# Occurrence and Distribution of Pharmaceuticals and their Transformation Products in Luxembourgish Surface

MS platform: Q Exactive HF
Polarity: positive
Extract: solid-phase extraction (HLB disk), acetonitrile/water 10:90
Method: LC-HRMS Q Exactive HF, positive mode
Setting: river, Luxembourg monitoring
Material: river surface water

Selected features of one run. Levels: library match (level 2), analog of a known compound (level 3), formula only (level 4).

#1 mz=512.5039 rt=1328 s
57.0702 (6, C4H9+), 60.0446 (35, C2H6NO+), 67.0545 (5, C5H7+), 69.0702 (6, C5H9+), 70.0654 (5, C4H8N+), 81.0701 (12, C6H9+), 83.0857 (9, C6H11+), 89.0599 (6), 95.0857 (16, C7H11+), 97.1014 (7, C7H13+), 109.1014 (10, C8H13+), 240.2692 (5, C16H34N+), 242.2482 (58, C15H32NO+), 252.2688 (55, C17H34N+), 270.2793 (84, C17H36NO+), 288.2894 (9, C17H38NO2+), 476.4829 (9, C32H62NO+ (2 H2O lost)), 494.4940 (100, C32H64NO2+ (H2O lost))
What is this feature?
Ion C32H66NO3+, likely [M+H]+ of C32H65NO3; structure open. Likely class: Sphingolipids. Estimated probability 0.98.

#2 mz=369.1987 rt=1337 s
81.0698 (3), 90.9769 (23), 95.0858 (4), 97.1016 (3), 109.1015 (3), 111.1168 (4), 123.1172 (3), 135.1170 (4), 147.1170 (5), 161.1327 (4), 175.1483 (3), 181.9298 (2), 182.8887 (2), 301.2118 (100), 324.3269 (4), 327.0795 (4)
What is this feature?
Unassigned.

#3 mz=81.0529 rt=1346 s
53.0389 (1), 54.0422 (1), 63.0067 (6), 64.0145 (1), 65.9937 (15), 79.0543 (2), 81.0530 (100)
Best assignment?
Unassigned.

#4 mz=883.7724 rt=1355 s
67.0545 (14, C5H7+), 69.0700 (21, C5H9+), 71.0857 (37, C5H11+), 81.0700 (33, C6H9+), 83.0857 (36, C6H11+), 85.1013 (29, C6H13+), 95.0857 (50, C7H11+), 97.1014 (31, C7H13+), 109.1014 (31, C8H13+), 111.1170 (14, C8H15+), 123.1170 (16, C9H15+), 577.5198 (52), 579.5353 (52), 599.5020 (38, C37H68NaO4+), 601.5175 (36), 605.5522 (29, C39H73O4+), 627.5338 (25, C39H72NaO4+), 883.7736 (100, C55H104NaO6+ precursor)
Identity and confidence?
Ion C55H104NaO6+, likely [M+Na]+ of C55H104O6; structure open. Likely class: Glycerolipids. Estimated probability 0.92.

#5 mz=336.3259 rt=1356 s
57.0702 (31, C4H9+), 67.0544 (39, C5H7+), 69.0700 (51, C5H9+), 81.0700 (75, C6H9+), 83.0857 (83, C6H11+), 95.0857 (100, C7H11+), 97.1014 (71, C7H13+), 109.1014 (76, C8H13+), 111.1170 (40, C8H15+), 114.0915 (30, C6H12NO+), 121.1012 (31, C9H13+), 123.1170 (48, C9H15+), 135.1170 (41, C10H15+), 137.1326 (28, C10H17+), 149.1326 (24, C11H17+), 301.2890 (51, C22H37+ (H2O + NH3 lost)), 319.2998 (91, C22H39O+ (NH3 lost)), 336.3261 (32, C22H42NO+ precursor)
Identity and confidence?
Ion C22H42NO+, likely [M+H]+ of C22H41NO; structure open. Estimated probability 0.93.

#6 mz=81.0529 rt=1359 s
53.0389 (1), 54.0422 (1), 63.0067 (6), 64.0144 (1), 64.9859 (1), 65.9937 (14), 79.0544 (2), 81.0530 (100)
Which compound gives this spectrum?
No confident match or formula.

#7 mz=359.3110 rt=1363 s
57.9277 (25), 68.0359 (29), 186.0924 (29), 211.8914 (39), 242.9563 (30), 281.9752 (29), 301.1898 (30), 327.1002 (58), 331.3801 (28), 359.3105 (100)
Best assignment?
No annotation.

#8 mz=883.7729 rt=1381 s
67.0544 (14, C5H7+), 69.0700 (16, C5H9+), 71.0857 (29, C5H11+), 81.0701 (31, C6H9+), 83.0857 (27, C6H11+), 85.1013 (24, C6H13+), 95.0857 (40, C7H11+), 97.1014 (25, C7H13+), 109.1014 (30, C8H13+), 123.1170 (14, C9H15+), 239.2374 (11, C16H31O+), 577.5201 (48), 579.5352 (51), 599.5020 (32, C37H68NaO4+), 601.5179 (31), 605.5518 (31), 627.5347 (17, C39H72NaO4+), 883.7742 (100, C55H104NaO6+ precursor)
Annotation?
Ion C55H104NaO6+, likely [M+Na]+ of C55H104O6; structure open. Likely class: Glycerolipids. Estimated probability 0.92.

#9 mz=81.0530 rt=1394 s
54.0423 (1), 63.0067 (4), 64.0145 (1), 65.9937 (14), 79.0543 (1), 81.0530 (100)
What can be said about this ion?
Unknown.

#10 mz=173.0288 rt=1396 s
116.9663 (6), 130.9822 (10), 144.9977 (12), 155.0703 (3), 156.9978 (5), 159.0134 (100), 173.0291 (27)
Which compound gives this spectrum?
Unknown.

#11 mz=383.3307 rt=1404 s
57.0702 (7), 71.0494 (5), 71.0856 (6), 80.9481 (7), 81.0701 (20, C6H9+), 95.0857 (13, C7H11+), 97.1015 (5), 109.1015 (11, C8H13+), 135.1172 (9, C10H15+), 142.9391 (12), 161.0970 (7, C11H13O+), 163.1121 (5, C11H15O+), 163.1486 (10, C12H19+), 175.1125 (8, C12H15O+), 247.2424 (26, C18H31+), 325.1421 (5), 327.0795 (7), 383.3323 (100, C27H43O+ precursor)
Identity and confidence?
[M+H]+ of C27H42O. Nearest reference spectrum Cholest-4,6-Dien-3-One, CC(C)CCCC(C)C1CCC2C3C=CC4=CC(=O)CCC4(C)C3CCC12C; the fit is partial, so an isomer is as likely. The isomer CC(C)CCCC(C)C1CCC2C3=CC=C4CC(=O)CCC4(C)C3CCC21C fits about as well. Class: Steroids and steroid derivatives.

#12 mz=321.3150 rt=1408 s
55.0545 (25, C4H7+), 57.0702 (42, C4H9+), 67.0544 (29, C5H7+), 69.0701 (92, C5H9+), 71.0857 (29, C5H11+), 81.0701 (66, C6H9+), 83.0857 (100, C6H11+), 85.1013 (17, C6H13+), 95.0857 (80, C7H11+), 97.1014 (99, C7H13+), 109.1014 (60, C8H13+), 111.1170 (50, C8H15+), 121.1014 (33, C9H13+), 123.1170 (36, C9H15+), 135.1171 (36, C10H15+), 149.1327 (26, C11H17+), 303.3049 (45, C22H39+ (H2O lost)), 321.3154 (87, C22H41O+ precursor)
What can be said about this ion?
Ion formula C22H41O+; adduct and structure open. Likely class: Fatty Acyls. Estimated probability 1.00.

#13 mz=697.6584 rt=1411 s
59.0494 (4), 144.1024 (3), 236.1497 (13), 237.1532 (5), 273.8759 (3), 357.1468 (3), 358.1518 (3), 360.3242 (100, C22H43NNaO+), 371.1631 (3), 440.2721 (2), 443.3578 (6), 455.3574 (3), 460.3640 (7), 461.3674 (19), 472.3633 (4), 473.3671 (7), 587.2130 (3), 610.5039 (3)
Which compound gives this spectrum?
Ion formula C44H86N2NaO2+; adduct and structure open. This ion alone may not settle the call. Estimated probability 0.97.

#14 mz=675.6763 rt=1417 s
57.0701 (50, C4H9+), 69.0700 (55, C5H9+), 71.0856 (40, C5H11+), 81.0700 (52, C6H9+), 83.0857 (81, C6H11+), 95.0857 (55, C7H11+), 97.1013 (88, C7H13+), 109.1014 (44, C8H13+), 111.1170 (52, C8H15+), 114.0915 (33, C6H12NO+), 121.1013 (36, C9H13+), 123.1170 (28, C9H15+), 128.1071 (28, C7H14NO+), 135.1169 (48, C10H15+), 149.1327 (41, C11H17+), 303.3047 (65, C22H39+), 321.3152 (59, C22H41O+), 338.3418 (100, C22H44NO+)
What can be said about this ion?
Ion formula C44H87N2O2+; adduct and structure open. Likely class: Fatty Acyls. Estimated probability 0.99.

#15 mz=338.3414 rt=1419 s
57.0701 (68, C4H9+), 69.0700 (75, C5H9+), 71.0856 (51, C5H11+), 81.0700 (52, C6H9+), 83.0856 (100, C6H11+), 85.1013 (32, C6H13+), 95.0856 (57, C7H11+), 97.1013 (98, C7H13+), 100.0758 (33, C5H10NO+), 109.1013 (40, C8H13+), 111.1169 (58, C8H15+), 114.0915 (39, C6H12NO+), 121.1013 (37, C9H13+), 135.1169 (47, C10H15+), 149.1326 (38, C11H17+), 303.3045 (38, C22H39+ (H2O + NH3 lost)), 321.3152 (29, C22H41O+ (NH3 lost)), 338.3416 (53, C22H44NO+ precursor)
Annotation?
Ion formula C22H44NO+; adduct and structure open. Likely class: Fatty Acyls. Possibly formed in the source. Estimated probability 1.00.

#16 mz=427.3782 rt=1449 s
57.0702 (20, C4H9+), 71.0857 (33, C5H11+), 71.0876 (5), 81.0700 (6, C6H9+), 95.0857 (6, C7H11+), 121.1015 (20, C9H13+), 139.1120 (42, C9H15O+), 185.1178 (7, C10H17O3+), 203.1282 (100, C10H19O4+), 207.0922 (4), 216.2627 (4), 229.2742 (4), 324.3264 (14), 351.6894 (5), 367.2014 (7)
What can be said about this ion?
Ion C26H51O4+, likely [M+H]+ of C26H50O4; structure open. Likely class: Fatty Acyls. Estimated probability 0.98.
Candidates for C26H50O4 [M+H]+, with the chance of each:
bis (2ethylhexyl) sebacate, CCCCC(CC)COC(=O)CCCCCCCCC(=O)OCC(CC)CCCC 0.30
Dioctyl sebacate, CCCCCCCCOC(=O)CCCCCCCCC(=O)OCCCCCCCC 0.15
bis(6-methylheptyl) decanedioate, CC(C)CCCCCOC(=O)CCCCCCCCC(=O)OCCCCCC(C)C 0.05
bis(2,2,4-trimethylpentyl) decanedioate, CC(C)CC(C)(C)COC(=O)CCCCCCCCC(=O)OCC(C)(C)CC(C)C 0.03
other 0.47

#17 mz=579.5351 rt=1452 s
55.0545 (6, C4H7+), 57.0702 (100, C4H9+), 67.0544 (17, C5H7+), 69.0700 (25, C5H9+), 71.0857 (96, C5H11+), 81.0701 (50, C6H9+), 83.0856 (40, C6H11+), 85.1014 (68, C6H13+), 95.0858 (72, C7H11+), 97.1014 (31, C7H13+), 99.1170 (6, C7H15+), 109.1014 (40, C8H13+), 111.1171 (15, C8H15+), 123.1171 (20, C9H15+), 137.1329 (11, C10H17+), 151.1488 (5, C11H19+), 239.2372 (6, C16H31O+), 579.5377 (10, C37H71O4+ precursor)
Best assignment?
Ion formula C37H71O4+; adduct and structure open. Likely class: Glycerolipids. Estimated probability 1.00.

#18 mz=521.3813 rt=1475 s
57.0702 (67, C4H9+), 67.0545 (15, C5H7+), 69.0701 (12, C5H9+), 71.0856 (26, C5H11+), 81.0699 (22, C6H9+), 85.1014 (15, C6H13+), 95.0857 (26, C7H11+), 109.1015 (31, C8H13+), 127.1120 (100, C8H15O+), 155.1434 (36, C10H19O+), 264.2694 (16), 265.2722 (18), 327.2531 (57, C19H35O4+), 349.2357 (16, C19H34NaO4+), 355.2845 (88, C21H39O4+), 377.2666 (21, C21H38NaO4+), 385.1794 (14), 521.3826 (34, C29H54NaO6+ precursor)
Which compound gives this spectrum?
Ion C29H54NaO6+, likely [M+Na]+ of C29H54O6; structure open. Likely class: Glycerolipids. Estimated probability 0.98.

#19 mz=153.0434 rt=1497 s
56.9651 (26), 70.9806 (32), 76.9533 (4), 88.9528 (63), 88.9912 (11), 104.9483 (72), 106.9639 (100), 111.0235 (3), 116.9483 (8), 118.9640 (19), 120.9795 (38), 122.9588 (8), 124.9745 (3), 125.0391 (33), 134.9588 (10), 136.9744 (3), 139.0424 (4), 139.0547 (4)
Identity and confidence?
No annotation.

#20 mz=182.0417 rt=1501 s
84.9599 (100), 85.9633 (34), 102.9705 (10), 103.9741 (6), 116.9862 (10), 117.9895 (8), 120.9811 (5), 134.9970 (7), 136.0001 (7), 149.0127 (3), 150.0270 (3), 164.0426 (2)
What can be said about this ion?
No annotation.
